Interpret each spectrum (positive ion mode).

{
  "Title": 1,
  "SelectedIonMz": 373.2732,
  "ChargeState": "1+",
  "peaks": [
  {"peak_mz": 81.0709, "i": 8, "ann": "C6H9+"},
  {"peak_mz": 95.0863, "i": 11, "ann": "C7H11+"},
  {"peak_mz": 105.0706, "i": 9, "ann": "C8H9+"},
  {"peak_mz": 107.0862, "i": 8, "ann": "C8H11+"},
  {"peak_mz": 109.1018, "i": 8, "ann": "C8H13+"},
  {"peak_mz": 121.1017, "i": 38, "ann": "C9H13+"},
  {"peak_mz": 137.1329, "i": 7, "ann": "C10H17+"},
  {"peak_mz": 149.1327, "i": 9, "ann": "C11H17+"},
  {"peak_mz": 213.1640, "i": 7, "ann": "C16H21+"},
  {"peak_mz": 227.1437, "i": 7, "ann": "C16H19O+"},
  {"peak_mz": 245.1536, "i": 14, "ann": "C16H21O2+"},
  {"peak_mz": 337.2531, "i": 6, "ann": "C24H33O+"},
  {"peak_mz": 355.2632, "i": 100, "ann": "C24H35O2+"},
  {"peak_mz": 356.2666, "i": 26}
]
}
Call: The ion is C24H37O3+. Class: Steroids and steroid derivatives. Estimated probability 1.00. Observed at 844 s.

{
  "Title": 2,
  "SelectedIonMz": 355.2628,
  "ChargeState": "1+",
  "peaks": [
  {"peak_mz": 81.0708, "i": 10, "ann": "C6H9+"},
  {"peak_mz": 95.0864, "i": 11, "ann": "C7H11+"},
  {"peak_mz": 105.0704, "i": 9, "ann": "C8H9+"},
  {"peak_mz": 107.0861, "i": 13, "ann": "C8H11+"},
  {"peak_mz": 109.1017, "i": 10, "ann": "C8H13+"},
  {"peak_mz": 121.1016, "i": 9, "ann": "C9H13+"},
  {"peak_mz": 135.1173, "i": 10, "ann": "C10H15+"},
  {"peak_mz": 147.1171, "i": 11, "ann": "C11H15+"},
  {"peak_mz": 159.1169, "i": 10, "ann": "C12H15+"},
  {"peak_mz": 161.1325, "i": 10, "ann": "C12H17+"},
  {"peak_mz": 213.1639, "i": 12, "ann": "C16H21+"},
  {"peak_mz": 245.1537, "i": 10, "ann": "C16H21O2+"},
  {"peak_mz": 247.1691, "i": 10, "ann": "C16H23O2+"},
  {"peak_mz": 355.2632, "i": 100, "ann": "C24H35O2+ precursor"}
]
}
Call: The ion is C24H35O2+. Class: Steroids and steroid derivatives. May be an in-source fragment. Estimated probability 1.00. Observed at 841 s.

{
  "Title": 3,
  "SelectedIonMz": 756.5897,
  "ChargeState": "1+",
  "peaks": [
  {"peak_mz": 57.0710, "i": 13, "ann": "C4H9+"},
  {"peak_mz": 67.0552, "i": 16, "ann": "C5H7+"},
  {"peak_mz": 69.0710, "i": 20, "ann": "C5H9+"},
  {"peak_mz": 71.0865, "i": 14, "ann": "C5H11+"},
  {"peak_mz": 81.0708, "i": 27, "ann": "C6H9+"},
  {"peak_mz": 83.0864, "i": 24, "ann": "C6H11+"},
  {"peak_mz": 95.0863, "i": 28, "ann": "C7H11+"},
  {"peak_mz": 97.1019, "i": 16, "ann": "C7H13+"},
  {"peak_mz": 109.1016, "i": 19, "ann": "C8H13+"},
  {"peak_mz": 292.2999, "i": 13, "ann": "C20H38N+"},
  {"peak_mz": 367.3208, "i": 100, "ann": "C23H43O3+"},
  {"peak_mz": 368.3239, "i": 25},
  {"peak_mz": 390.2764, "i": 20, "ann": "C20H41NO4P+"},
  {"peak_mz": 670.3914, "i": 16}
]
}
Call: Likely formula C43H82NO7P ([M+H]+, ion C43H83NO7P+). Class: Glycerophospholipids. Estimated probability 0.98. Observed at 842 s.

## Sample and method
Organism or sample type: Fusarium fujikuroi
Mass spectrometer: Q Exactive
Run details: material: culture extract; medium: high-nitrogen ICI medium (60 mM NH4NO3); treatment: unconditioned medium control
Study: Fusarium
MassIVE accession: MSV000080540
